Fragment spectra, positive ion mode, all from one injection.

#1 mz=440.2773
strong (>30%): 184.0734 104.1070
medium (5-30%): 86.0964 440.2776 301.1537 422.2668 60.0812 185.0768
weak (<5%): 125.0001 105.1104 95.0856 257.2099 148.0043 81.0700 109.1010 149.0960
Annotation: [M+H]+ of LPC 12:0, C20H42NO7P (rule-based lipid annotation). Retention time: 4.5 min.
Peak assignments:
- m/z 440.2776 C20H43NO7P+ (precursor)
- m/z 422.2668 C20H41NO6P+ (loss of H2O)
- m/z 184.0734 C5H15NO4P+
- m/z 125.0001 C2H6O4P+
- m/z 104.1070 C5H14NO+
- m/z 86.0964 C5H12N+
- m/z 60.0812 C3H10N+

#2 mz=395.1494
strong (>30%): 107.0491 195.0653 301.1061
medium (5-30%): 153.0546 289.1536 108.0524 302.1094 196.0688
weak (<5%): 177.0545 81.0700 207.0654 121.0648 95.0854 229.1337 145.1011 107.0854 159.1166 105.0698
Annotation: C23H23O6+; most likely C23H22O6 as [M+H]+. No structure assigned. Class: Diarylheptanoids. Retention time: 4.5 min.
Peak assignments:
- m/z 301.1061 C17H17O5+ (loss of C6H6O)
- m/z 195.0653 C10H11O4+
- m/z 177.0545 C10H9O3+
- m/z 153.0546 C8H9O3+
- m/z 107.0491 C7H7O+
Chance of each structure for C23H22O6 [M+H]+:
- COc1cc(O)c(Cc2ccccc2O)c(O)c1C(=O)CCc1ccc(O)cc1: 0.47
- none of these: 0.53

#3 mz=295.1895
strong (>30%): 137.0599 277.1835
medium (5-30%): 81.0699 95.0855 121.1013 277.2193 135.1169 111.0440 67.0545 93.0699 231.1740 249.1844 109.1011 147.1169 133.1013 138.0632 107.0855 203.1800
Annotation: Composition C17H27O4+; not identified further. Retention time: 4.5 min.
Peak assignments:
- m/z 249.1844 C16H25O2+ (loss of CH2O2)
- m/z 231.1740 C16H23O+ (loss of CH2O2 + H2O)
- m/z 203.1800 C15H23+ (loss of C2H4O4)
- m/z 147.1169 C11H15+
- m/z 137.0599 C8H9O2+
- m/z 135.1169 C10H15+
- m/z 133.1013 C10H13+
- m/z 121.1013 C9H13+
- m/z 111.0440 C6H7O2+
- m/z 109.1011 C8H13+
- m/z 107.0855 C8H11+
- m/z 95.0855 C7H11+
- m/z 93.0699 C7H9+
- m/z 81.0699 C6H9+
- m/z 67.0545 C5H7+

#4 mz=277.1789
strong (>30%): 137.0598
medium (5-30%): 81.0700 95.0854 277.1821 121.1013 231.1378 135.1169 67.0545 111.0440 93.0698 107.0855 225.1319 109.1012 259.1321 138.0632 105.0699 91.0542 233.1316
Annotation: Composition C17H25O3+; not identified further. Retention time: 4.5 min.
Peak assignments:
- m/z 277.1821 C17H25O3+ (precursor)
- m/z 231.1378 C15H19O2+ (loss of C2H6O)
- m/z 137.0598 C8H9O2+
- m/z 135.1169 C10H15+
- m/z 121.1013 C9H13+
- m/z 111.0440 C6H7O2+
- m/z 109.1012 C8H13+
- m/z 107.0855 C8H11+
- m/z 105.0699 C8H9+
- m/z 95.0854 C7H11+
- m/z 93.0698 C7H9+
- m/z 91.0542 C7H7+
- m/z 81.0700 C6H9+
- m/z 67.0545 C5H7+

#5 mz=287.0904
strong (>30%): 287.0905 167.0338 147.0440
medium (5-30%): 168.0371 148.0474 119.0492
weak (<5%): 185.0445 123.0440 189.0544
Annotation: Sakuranetin, C16H14O5, [M+H]+, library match (level 2). SMILES COc1cc(O)c2c(c1)OC(c1ccc(O)cc1)CC2=O. Retention time: 4.5 min.
Peak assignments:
- m/z 287.0905 C16H15O5+ (precursor)
- m/z 167.0338 C8H7O4+
- m/z 147.0440 C9H7O2+
- m/z 123.0440 C7H7O2+
- m/z 119.0492 C8H7O+

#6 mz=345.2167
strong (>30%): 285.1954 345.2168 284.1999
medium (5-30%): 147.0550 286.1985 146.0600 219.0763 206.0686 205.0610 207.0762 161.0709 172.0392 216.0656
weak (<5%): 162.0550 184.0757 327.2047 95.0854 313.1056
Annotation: C20H29N2O3+; most likely C20H28N2O3 as [M+H]+. No structure assigned. Retention time: 4.5 min.
Peak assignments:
- m/z 345.2168 C20H29N2O3+ (precursor)
- m/z 285.1954 C18H25N2O+ (loss of C2H4O2)
- m/z 284.1999 C19H26NO+ (loss of CH3NO2)
- m/z 219.0763 C11H11N2O3+
- m/z 216.0656 C12H10NO3+
- m/z 207.0762 C10H11N2O3+
- m/z 206.0686 C10H10N2O3+•
- m/z 205.0610 C10H9N2O3+
- m/z 172.0392 C10H6NO2+
- m/z 161.0709 C9H9N2O+
- m/z 147.0550 C8H7N2O+
- m/z 146.0600 C9H8NO+

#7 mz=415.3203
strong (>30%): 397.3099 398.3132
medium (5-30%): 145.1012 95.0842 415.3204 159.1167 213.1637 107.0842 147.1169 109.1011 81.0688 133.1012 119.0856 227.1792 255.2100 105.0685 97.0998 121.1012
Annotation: Composition C27H43O3+; not identified further. Class: Steroids and steroid derivatives. Retention time: 4.5 min.
Peak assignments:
- m/z 415.3204 C27H43O3+ (precursor)
- m/z 397.3099 C27H41O2+ (loss of H2O)
- m/z 255.2100 C19H27+
- m/z 227.1792 C17H23+
- m/z 213.1637 C16H21+
- m/z 159.1167 C12H15+
- m/z 147.1169 C11H15+
- m/z 145.1012 C11H13+
- m/z 133.1012 C10H13+
- m/z 121.1012 C9H13+
- m/z 119.0856 C9H11+
- m/z 109.1011 C8H13+
- m/z 81.0688 C6H9+

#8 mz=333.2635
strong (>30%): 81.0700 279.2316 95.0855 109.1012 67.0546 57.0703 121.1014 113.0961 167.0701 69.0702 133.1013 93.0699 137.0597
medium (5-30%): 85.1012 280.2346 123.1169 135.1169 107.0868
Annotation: C18H37O5+; most likely C18H36O5 as [M+H]+. No structure assigned. Class: Fatty Acyls. Retention time: 4.5 min.
Peak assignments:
- m/z 279.2316 C18H31O2+ (loss of 3 H2O)
- m/z 137.0597 C8H9O2+
- m/z 135.1169 C10H15+
- m/z 133.1013 C10H13+
- m/z 123.1169 C9H15+
- m/z 121.1014 C9H13+
- m/z 113.0961 C7H13O+
- m/z 109.1012 C8H13+
- m/z 95.0855 C7H11+
- m/z 93.0699 C7H9+
- m/z 85.1012 C6H13+
- m/z 81.0700 C6H9+
- m/z 69.0702 C5H9+
- m/z 67.0546 C5H7+
- m/z 57.0703 C4H9+
Chance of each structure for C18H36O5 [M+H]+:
- CCCCCC(O)C(O)CC(O)CCCCCCCCC(=O)O (in silico): 0.05
- 9,10,13-trihydroxystearic acid, CCCCCC(O)CCC(O)C(O)CCCCCCCC(=O)O: 0.04
- 9,12,13-trihydroxyoctadecanoic acid, CCCCCC(O)C(O)CCC(O)CCCCCCCC(=O)O (in silico): 0.03
- none of these: 0.88

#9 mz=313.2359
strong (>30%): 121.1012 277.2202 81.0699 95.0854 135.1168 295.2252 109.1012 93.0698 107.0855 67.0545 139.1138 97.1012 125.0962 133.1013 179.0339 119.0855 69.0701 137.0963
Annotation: Composition C18H33O4+; not identified further. Retention time: 4.5 min.
Peak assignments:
- m/z 295.2252 C18H31O3+ (loss of H2O)
- m/z 137.0963 C9H13O+
- m/z 135.1168 C10H15+
- m/z 133.1013 C10H13+
- m/z 125.0962 C8H13O+
- m/z 121.1012 C9H13+
- m/z 119.0855 C9H11+
- m/z 109.1012 C8H13+
- m/z 107.0855 C8H11+
- m/z 97.1012 C7H13+
- m/z 95.0854 C7H11+
- m/z 93.0698 C7H9+
- m/z 81.0699 C6H9+
- m/z 69.0701 C5H9+
- m/z 67.0545 C5H7+

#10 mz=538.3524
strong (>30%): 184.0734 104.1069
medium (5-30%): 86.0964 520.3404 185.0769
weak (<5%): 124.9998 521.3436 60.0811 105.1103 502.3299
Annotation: [M+H]+ of LPC 18:1;O, C26H52NO8P. Retention time: 4.5 min.
Peak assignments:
- m/z 520.3404 C26H51NO7P+ (loss of H2O)
- m/z 184.0734 C5H15NO4P+
- m/z 124.9998 C2H6O4P+
- m/z 104.1069 C5H14NO+
- m/z 86.0964 C5H12N+
- m/z 60.0811 C3H10N+

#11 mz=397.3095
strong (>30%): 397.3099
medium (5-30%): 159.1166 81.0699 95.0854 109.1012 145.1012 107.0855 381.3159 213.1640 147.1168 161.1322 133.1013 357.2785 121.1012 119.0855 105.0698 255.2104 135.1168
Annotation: Composition C27H41O2+; not identified further. Class: Steroids and steroid derivatives. Retention time: 4.5 min.
Peak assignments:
- m/z 397.3099 C27H41O2+ (precursor)
- m/z 357.2785 C24H37O2+ (loss of C3H4)
- m/z 255.2104 C19H27+
- m/z 213.1640 C16H21+
- m/z 161.1322 C12H17+
- m/z 159.1166 C12H15+
- m/z 147.1168 C11H15+
- m/z 145.1012 C11H13+
- m/z 135.1168 C10H15+
- m/z 133.1013 C10H13+
- m/z 121.1012 C9H13+
- m/z 119.0855 C9H11+
- m/z 109.1012 C8H13+
- m/z 107.0855 C8H11+
- m/z 105.0698 C8H9+
- m/z 95.0854 C7H11+
- m/z 81.0699 C6H9+

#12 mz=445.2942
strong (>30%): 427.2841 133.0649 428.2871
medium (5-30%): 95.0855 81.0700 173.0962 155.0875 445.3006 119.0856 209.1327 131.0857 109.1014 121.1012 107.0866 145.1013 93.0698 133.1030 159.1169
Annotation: Composition C27H41O5+; not identified further. Retention time: 4.5 min.
Peak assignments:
- m/z 427.2841 C27H39O4+ (loss of H2O)
- m/z 209.1327 C16H17+
- m/z 173.0962 C12H13O+
- m/z 159.1169 C12H15+
- m/z 145.1013 C11H13+
- m/z 133.0649 C9H9O+
- m/z 131.0857 C10H11+
- m/z 121.1012 C9H13+
- m/z 119.0856 C9H11+
- m/z 109.1014 C8H13+
- m/z 107.0866 C8H11+
- m/z 95.0855 C7H11+
- m/z 93.0698 C7H9+
- m/z 81.0700 C6H9+

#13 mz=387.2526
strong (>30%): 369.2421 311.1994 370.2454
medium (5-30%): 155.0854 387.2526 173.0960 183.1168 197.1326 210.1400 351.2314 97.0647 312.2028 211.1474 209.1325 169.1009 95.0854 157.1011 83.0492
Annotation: Composition C24H35O4+; not identified further. Class: Steroids and steroid derivatives. Retention time: 4.5 min.
Peak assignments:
- m/z 387.2526 C24H35O4+ (precursor)
- m/z 369.2421 C24H33O3+ (loss of H2O)
- m/z 351.2314 C24H31O2+ (loss of 2 H2O)
- m/z 311.1994 C21H27O2+ (loss of C3H8O2)
- m/z 211.1474 C16H19+
- m/z 210.1400 C16H18+•
- m/z 209.1325 C16H17+
- m/z 197.1326 C15H17+
- m/z 183.1168 C14H15+
- m/z 173.0960 C12H13O+
- m/z 169.1009 C13H13+
- m/z 157.1011 C12H13+
- m/z 155.0854 C12H11+
- m/z 97.0647 C6H9O+
- m/z 95.0854 C7H11+
- m/z 83.0492 C5H7O+
Chance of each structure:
- 12alpha-hydroxy-3-oxochola-4,6-dien-24-oate, CC(CCC(=O)O)C1CCC2C3C=CC4=CC(=O)CCC4(C)C3CC(O)C12C as [M+H]+: 0.30
- 7alpha,12alpha-dihydroxy-3-oxochol-4-en-24-oate, CC(CCC(=O)O)C1CCC2C3C(O)CC4=CC(=O)CCC4(C)C3CC(O)C12C as [M+H-H2O]+: 0.05
- none of these: 0.65

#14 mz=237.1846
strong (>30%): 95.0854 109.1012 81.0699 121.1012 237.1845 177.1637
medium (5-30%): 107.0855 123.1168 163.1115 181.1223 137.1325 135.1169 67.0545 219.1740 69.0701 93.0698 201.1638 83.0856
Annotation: Composition C15H25O2+; not identified further. Retention time: 4.6 min.
Peak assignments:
- m/z 237.1845 C15H25O2+ (precursor)
- m/z 219.1740 C15H23O+ (loss of H2O)
- m/z 201.1638 C15H21+ (loss of 2 H2O)
- m/z 181.1223 C11H17O2+ (loss of C4H8)
- m/z 177.1637 C13H21+ (loss of C2H4O2)
- m/z 163.1115 C11H15O+ (loss of C4H10O)
- m/z 137.1325 C10H17+
- m/z 135.1169 C10H15+
- m/z 123.1168 C9H15+
- m/z 121.1012 C9H13+
- m/z 109.1012 C8H13+
- m/z 107.0855 C8H11+
- m/z 95.0854 C7H11+
- m/z 93.0698 C7H9+
- m/z 83.0856 C6H11+
- m/z 81.0699 C6H9+
- m/z 69.0701 C5H9+
- m/z 67.0545 C5H7+

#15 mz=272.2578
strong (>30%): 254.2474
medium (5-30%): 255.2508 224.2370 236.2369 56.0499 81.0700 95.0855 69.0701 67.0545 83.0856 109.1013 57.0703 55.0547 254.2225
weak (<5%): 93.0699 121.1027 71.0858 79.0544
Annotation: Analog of SPB 17:1;O2; mass difference -14.0157, -CH2. So [M+H]+ of C16H33NO2. Probably one CH2 fewer (demethylated form or lower homolog); the site is not known. The link is tentative. Retention time: 4.6 min.
Peak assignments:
- m/z 254.2474 C16H32NO+ (loss of H2O)
- m/z 236.2369 C16H30N+ (loss of 2 H2O)
- m/z 224.2370 C15H30N+ (loss of CH4O2)
- m/z 109.1013 C8H13+
- m/z 95.0855 C7H11+
- m/z 93.0699 C7H9+
- m/z 83.0856 C6H11+
- m/z 81.0700 C6H9+
- m/z 79.0544 C6H7+
- m/z 71.0858 C5H11+
- m/z 69.0701 C5H9+
- m/z 67.0545 C5H7+
- m/z 57.0703 C4H9+
- m/z 56.0499 C3H6N+
- m/z 55.0547 C4H7+

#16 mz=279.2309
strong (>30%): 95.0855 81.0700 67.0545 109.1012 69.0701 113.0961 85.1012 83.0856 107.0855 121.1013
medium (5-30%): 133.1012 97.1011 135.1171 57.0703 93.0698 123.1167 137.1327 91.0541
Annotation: Composition C18H31O2+; not identified further. Class: Fatty Acyls. Retention time: 4.6 min.
Peak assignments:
- m/z 137.1327 C10H17+
- m/z 135.1171 C10H15+
- m/z 133.1012 C10H13+
- m/z 123.1167 C9H15+
- m/z 121.1013 C9H13+
- m/z 113.0961 C7H13O+
- m/z 109.1012 C8H13+
- m/z 107.0855 C8H11+
- m/z 97.1011 C7H13+
- m/z 95.0855 C7H11+
- m/z 93.0698 C7H9+
- m/z 91.0541 C7H7+
- m/z 85.1012 C6H13+
- m/z 83.0856 C6H11+
- m/z 81.0700 C6H9+
- m/z 69.0701 C5H9+
- m/z 67.0545 C5H7+
- m/z 57.0703 C4H9+

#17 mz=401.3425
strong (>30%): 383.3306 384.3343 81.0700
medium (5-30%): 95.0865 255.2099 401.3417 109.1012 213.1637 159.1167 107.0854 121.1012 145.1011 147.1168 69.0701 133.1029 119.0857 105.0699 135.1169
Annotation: Composition C27H45O2+; not identified further. Class: Steroids and steroid derivatives. Retention time: 4.6 min.
Peak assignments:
- m/z 401.3417 C27H45O2+ (precursor)
- m/z 383.3306 C27H43O+ (loss of H2O)
- m/z 255.2099 C19H27+
- m/z 213.1637 C16H21+
- m/z 159.1167 C12H15+
- m/z 147.1168 C11H15+
- m/z 145.1011 C11H13+
- m/z 135.1169 C10H15+
- m/z 121.1012 C9H13+
- m/z 119.0857 C9H11+
- m/z 109.1012 C8H13+
- m/z 107.0854 C8H11+
- m/z 105.0699 C8H9+
- m/z 95.0865 C7H11+
- m/z 81.0700 C6H9+
- m/z 69.0701 C5H9+
Chance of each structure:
- 5beta-cholestane-3alpha,7alpha,12alpha,26-tetrol, CC(CO)CCCC(C)C1CCC2C3C(O)CC4CC(O)CCC4(C)C3CC(O)C12C as [M+H-2H2O]+: 0.07
- cholesta-5,7-dien-3beta,25-diol, CC(CCCC(C)(C)O)C1CCC2C3=CC=C4CC(O)CCC4(C)C3CCC21C as [M+H]+: 0.07
- none of these: 0.86

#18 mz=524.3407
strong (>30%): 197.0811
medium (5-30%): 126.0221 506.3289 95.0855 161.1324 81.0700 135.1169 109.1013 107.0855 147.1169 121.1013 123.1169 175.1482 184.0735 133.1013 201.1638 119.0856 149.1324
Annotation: Composition C29H50NO5S+; not identified further. Class: Steroids and steroid derivatives. Retention time: 4.6 min.
Peak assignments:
- m/z 506.3289 C29H48NO4S+ (loss of H2O)
- m/z 201.1638 C15H21+
- m/z 197.0811 C10H13O4+
- m/z 175.1482 C13H19+
- m/z 161.1324 C12H17+
- m/z 149.1324 C11H17+
- m/z 147.1169 C11H15+
- m/z 135.1169 C10H15+
- m/z 133.1013 C10H13+
- m/z 126.0221 C2H8NO3S+
- m/z 123.1169 C9H15+
- m/z 121.1013 C9H13+
- m/z 119.0856 C9H11+
- m/z 109.1013 C8H13+
- m/z 107.0855 C8H11+
- m/z 95.0855 C7H11+
- m/z 81.0700 C6H9+

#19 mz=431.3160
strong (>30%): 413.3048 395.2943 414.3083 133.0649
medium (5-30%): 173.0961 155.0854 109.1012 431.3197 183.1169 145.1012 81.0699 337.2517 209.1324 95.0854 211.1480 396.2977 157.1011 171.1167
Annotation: Composition C27H43O4+; not identified further. Retention time: 4.7 min.
Peak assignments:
- m/z 431.3197 C27H43O4+ (precursor)
- m/z 413.3048 C27H41O3+ (loss of H2O)
- m/z 395.2943 C27H39O2+ (loss of 2 H2O)
- m/z 337.2517 C24H33O+ (loss of C3H10O3)
- m/z 211.1480 C16H19+
- m/z 209.1324 C16H17+
- m/z 183.1169 C14H15+
- m/z 173.0961 C12H13O+
- m/z 171.1167 C13H15+
- m/z 157.1011 C12H13+
- m/z 155.0854 C12H11+
- m/z 145.1012 C11H13+
- m/z 133.0649 C9H9O+
- m/z 109.1012 C8H13+
- m/z 95.0854 C7H11+
- m/z 81.0699 C6H9+

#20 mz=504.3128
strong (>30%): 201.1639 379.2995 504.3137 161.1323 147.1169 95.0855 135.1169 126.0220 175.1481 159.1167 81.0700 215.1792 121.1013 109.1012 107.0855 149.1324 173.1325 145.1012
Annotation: Level 3: related to the [M+H-2H2O]+ ion of Tauro-Obeticholic acid, CCC1C(O)C2C3CCC(C(C)CCC(=O)NCCS(=O)(=O)O)C3(C)CCC2C2(C)CCC(O)CC12, with +C (+12.0000 Da). That gives C29H46NO4S+. The link is tentative. Retention time: 4.7 min.
Peak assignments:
- m/z 504.3137 C29H46NO4S+ (precursor)
- m/z 379.2995 C27H39O+
- m/z 215.1792 C16H23+
- m/z 201.1639 C15H21+
- m/z 175.1481 C13H19+
- m/z 173.1325 C13H17+
- m/z 161.1323 C12H17+
- m/z 159.1167 C12H15+
- m/z 149.1324 C11H17+
- m/z 147.1169 C11H15+
- m/z 145.1012 C11H13+
- m/z 135.1169 C10H15+
- m/z 126.0220 C2H8NO3S+
- m/z 121.1013 C9H13+
- m/z 109.1012 C8H13+
- m/z 107.0855 C8H11+
- m/z 95.0855 C7H11+
- m/z 81.0700 C6H9+

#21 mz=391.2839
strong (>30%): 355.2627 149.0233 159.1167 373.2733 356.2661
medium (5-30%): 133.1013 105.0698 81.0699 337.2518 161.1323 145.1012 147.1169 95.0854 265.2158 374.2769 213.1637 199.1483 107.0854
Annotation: Composition C24H39O4+; not identified further. Class: Steroids and steroid derivatives. Retention time: 4.7 min.
Peak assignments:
- m/z 373.2733 C24H37O3+ (loss of H2O)
- m/z 355.2627 C24H35O2+ (loss of 2 H2O)
- m/z 337.2518 C24H33O+ (loss of 3 H2O)
- m/z 265.2158 C17H29O2+
- m/z 213.1637 C16H21+
- m/z 199.1483 C15H19+
- m/z 161.1323 C12H17+
- m/z 159.1167 C12H15+
- m/z 149.0233 C8H5O3+
- m/z 147.1169 C11H15+
- m/z 145.1012 C11H13+
- m/z 133.1013 C10H13+
- m/z 107.0854 C8H11+
- m/z 105.0698 C8H9+
- m/z 95.0854 C7H11+
- m/z 81.0699 C6H9+

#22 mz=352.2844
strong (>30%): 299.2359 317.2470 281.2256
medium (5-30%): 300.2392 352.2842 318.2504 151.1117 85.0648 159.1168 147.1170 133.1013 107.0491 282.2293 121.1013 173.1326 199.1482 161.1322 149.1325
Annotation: C21H38NO3+; most likely C21H34O3 as [M+NH4]+. No structure assigned. Class: Steroids and steroid derivatives. Retention time: 4.8 min.
Peak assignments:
- m/z 352.2842 C21H38NO3+ (precursor)
- m/z 317.2470 C21H33O2+ (loss of H2O + NH3)
- m/z 299.2359 C21H31O+ (loss of 2 H2O + NH3)
- m/z 281.2256 C21H29+ (loss of H9NO3)
- m/z 173.1326 C13H17+
- m/z 161.1322 C12H17+
- m/z 159.1168 C12H15+
- m/z 151.1117 C10H15O+
- m/z 149.1325 C11H17+
- m/z 147.1170 C11H15+
- m/z 133.1013 C10H13+
- m/z 121.1013 C9H13+
- m/z 107.0491 C7H7O+
- m/z 85.0648 C5H9O+
Chance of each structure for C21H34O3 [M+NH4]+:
- 5alpha-pregnan-3alpha,11beta-diol-20-one, CC(=O)C1CCC2C3CCC4CC(O)CCC4(C)C3C(O)CC12C: 0.14
- CC(=O)C1CCC2C3CC(O)C4CC(O)CCC4(C)C3CCC12C: 0.10
- 3alpha,12alpha-Dihydroxy-5beta-pregnan-20-one, CC(=O)C1CCC2C3CCC4CC(O)CCC4(C)C3CC(O)C12C: 0.04
- CC(=O)C1(O)CCC2C3CCC4CC(O)CCC4(C)C3CCC21C: 0.04
- none of these: 0.68

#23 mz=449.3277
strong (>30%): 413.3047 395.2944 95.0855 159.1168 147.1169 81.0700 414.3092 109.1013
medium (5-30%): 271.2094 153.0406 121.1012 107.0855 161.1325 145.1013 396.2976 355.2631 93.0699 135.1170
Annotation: Composition C27H45O5+; not identified further. Class: Steroids and steroid derivatives. Retention time: 4.8 min.
Peak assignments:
- m/z 413.3047 C27H41O3+ (loss of 2 H2O)
- m/z 395.2944 C27H39O2+ (loss of 3 H2O)
- m/z 355.2631 C24H35O2+ (loss of C3H10O3)
- m/z 161.1325 C12H17+
- m/z 159.1168 C12H15+
- m/z 147.1169 C11H15+
- m/z 145.1013 C11H13+
- m/z 135.1170 C10H15+
- m/z 121.1012 C9H13+
- m/z 109.1013 C8H13+
- m/z 107.0855 C8H11+
- m/z 95.0855 C7H11+
- m/z 93.0699 C7H9+
- m/z 81.0700 C6H9+

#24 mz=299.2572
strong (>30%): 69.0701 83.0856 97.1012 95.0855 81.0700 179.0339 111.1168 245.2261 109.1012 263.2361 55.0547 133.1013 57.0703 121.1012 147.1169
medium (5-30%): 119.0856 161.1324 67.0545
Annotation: Composition C18H35O3+; not identified further. Retention time: 4.8 min.
Peak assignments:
- m/z 263.2361 C18H31O+ (loss of 2 H2O)
- m/z 245.2261 C18H29+ (loss of 3 H2O)
- m/z 161.1324 C12H17+
- m/z 147.1169 C11H15+
- m/z 133.1013 C10H13+
- m/z 121.1012 C9H13+
- m/z 119.0856 C9H11+
- m/z 111.1168 C8H15+
- m/z 109.1012 C8H13+
- m/z 97.1012 C7H13+
- m/z 95.0855 C7H11+
- m/z 83.0856 C6H11+
- m/z 81.0700 C6H9+
- m/z 69.0701 C5H9+
- m/z 67.0545 C5H7+
- m/z 57.0703 C4H9+
- m/z 55.0547 C4H7+

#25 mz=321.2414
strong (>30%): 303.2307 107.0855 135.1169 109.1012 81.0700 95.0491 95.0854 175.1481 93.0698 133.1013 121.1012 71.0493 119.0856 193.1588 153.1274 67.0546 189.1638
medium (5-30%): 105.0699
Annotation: C20H33O3+; most likely C20H32O3 as [M+H]+. No structure assigned. Retention time: 4.8 min.
Peak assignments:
- m/z 303.2307 C20H31O2+ (loss of H2O)
- m/z 193.1588 C13H21O+
- m/z 189.1638 C14H21+
- m/z 175.1481 C13H19+
- m/z 153.1274 C10H17O+
- m/z 135.1169 C10H15+
- m/z 133.1013 C10H13+
- m/z 121.1012 C9H13+
- m/z 119.0856 C9H11+
- m/z 109.1012 C8H13+
- m/z 107.0855 C8H11+
- m/z 105.0699 C8H9+
- m/z 95.0854 C7H11+
- m/z 95.0491 C6H7O+
- m/z 93.0698 C7H9+
- m/z 81.0700 C6H9+
- m/z 71.0493 C4H7O+
- m/z 67.0546 C5H7+

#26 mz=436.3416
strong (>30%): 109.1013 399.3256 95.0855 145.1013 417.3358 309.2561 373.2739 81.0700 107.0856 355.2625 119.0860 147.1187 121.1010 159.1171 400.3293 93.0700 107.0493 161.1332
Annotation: Composition C26H46NO4+; not identified further. Retention time: 4.8 min.
Peak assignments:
- m/z 373.2739 C24H37O3+ (loss of C2H9NO)
- m/z 355.2625 C24H35O2+ (loss of C2H11NO2)
- m/z 309.2561 C23H33+
- m/z 161.1332 C12H17+
- m/z 159.1171 C12H15+
- m/z 145.1013 C11H13+
- m/z 121.1010 C9H13+
- m/z 119.0860 C9H11+
- m/z 109.1013 C8H13+
- m/z 107.0856 C8H11+
- m/z 107.0493 C7H7O+
- m/z 95.0855 C7H11+
- m/z 93.0700 C7H9+
- m/z 81.0700 C6H9+

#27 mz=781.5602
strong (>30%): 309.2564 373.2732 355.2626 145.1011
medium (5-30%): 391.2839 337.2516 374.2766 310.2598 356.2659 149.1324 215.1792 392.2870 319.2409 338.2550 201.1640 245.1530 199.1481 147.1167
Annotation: Composition C48H77O8+; not identified further. Retention time: 4.8 min.
Peak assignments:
- m/z 391.2839 C24H39O4+
- m/z 373.2732 C24H37O3+
- m/z 355.2626 C24H35O2+
- m/z 337.2516 C24H33O+
- m/z 319.2409 C24H31+
- m/z 309.2564 C23H33+
- m/z 245.1530 C16H21O2+
- m/z 215.1792 C16H23+
- m/z 201.1640 C15H21+
- m/z 199.1481 C15H19+
- m/z 149.1324 C11H17+
- m/z 147.1167 C11H15+
- m/z 145.1011 C11H13+

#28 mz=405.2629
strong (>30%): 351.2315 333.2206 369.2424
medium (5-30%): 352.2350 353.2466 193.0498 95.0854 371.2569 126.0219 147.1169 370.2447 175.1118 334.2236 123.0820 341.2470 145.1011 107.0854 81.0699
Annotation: C24H37O5+; most likely C24H36O5 as [M+H]+. No structure assigned. Class: Steroids and steroid derivatives. Retention time: 4.8 min.
Peak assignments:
- m/z 369.2424 C24H33O3+ (loss of 2 H2O)
- m/z 351.2315 C24H31O2+ (loss of 3 H2O)
- m/z 341.2470 C23H33O2+ (loss of CH2O2 + H2O)
- m/z 333.2206 C24H29O+ (loss of H8O4)
- m/z 193.0498 C10H9O4+
- m/z 175.1118 C12H15O+
- m/z 147.1169 C11H15+
- m/z 145.1011 C11H13+
- m/z 107.0854 C8H11+
- m/z 95.0854 C7H11+
- m/z 81.0699 C6H9+
Chance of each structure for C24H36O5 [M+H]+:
- 6,7-diketolithocholic acid, CC(CCC(=O)O)C1CCC2C3C(=O)C(=O)C4CC(O)CCC4(C)C3CCC12C: 0.07
- 2beta,3beta-Dihydroxy-6-oxo-5alpha-chol-7-en-24-oic acid, CC(CCC(=O)O)C1CCC2C3=CC(=O)C4CC(O)C(O)CC4(C)C3CCC21C: 0.04
- none of these: 0.89

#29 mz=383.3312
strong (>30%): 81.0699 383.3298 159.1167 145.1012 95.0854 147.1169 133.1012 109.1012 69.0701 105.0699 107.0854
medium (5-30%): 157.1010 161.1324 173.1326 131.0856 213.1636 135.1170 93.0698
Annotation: Precursor ion composition C27H43O+; no structure assigned. Retention time: 4.9 min.
Peak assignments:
- m/z 383.3298 C27H43O+ (precursor)
- m/z 213.1636 C16H21+
- m/z 173.1326 C13H17+
- m/z 161.1324 C12H17+
- m/z 159.1167 C12H15+
- m/z 157.1010 C12H13+
- m/z 147.1169 C11H15+
- m/z 145.1012 C11H13+
- m/z 135.1170 C10H15+
- m/z 133.1012 C10H13+
- m/z 131.0856 C10H11+
- m/z 109.1012 C8H13+
- m/z 107.0854 C8H11+
- m/z 105.0699 C8H9+
- m/z 95.0854 C7H11+
- m/z 93.0698 C7H9+
- m/z 81.0699 C6H9+
- m/z 69.0701 C5H9+

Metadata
Organism or sample type: Mus musculus
MS platform: Q-Exactive
Preparation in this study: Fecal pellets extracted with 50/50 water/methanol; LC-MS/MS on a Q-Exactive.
This injection: treatment: intermittent hypoxia (IHH); medium: high-fat diet; dose: 4 weeks; time: collection 8; setting: In chamber; cage: 9; material: feces; latitude and longitude as deposited: 32.84 N, 117.26 W; genotype: LDLR knockout; extract: 50/50 water/methanol
Data set: Mouse Fecal Metabolites
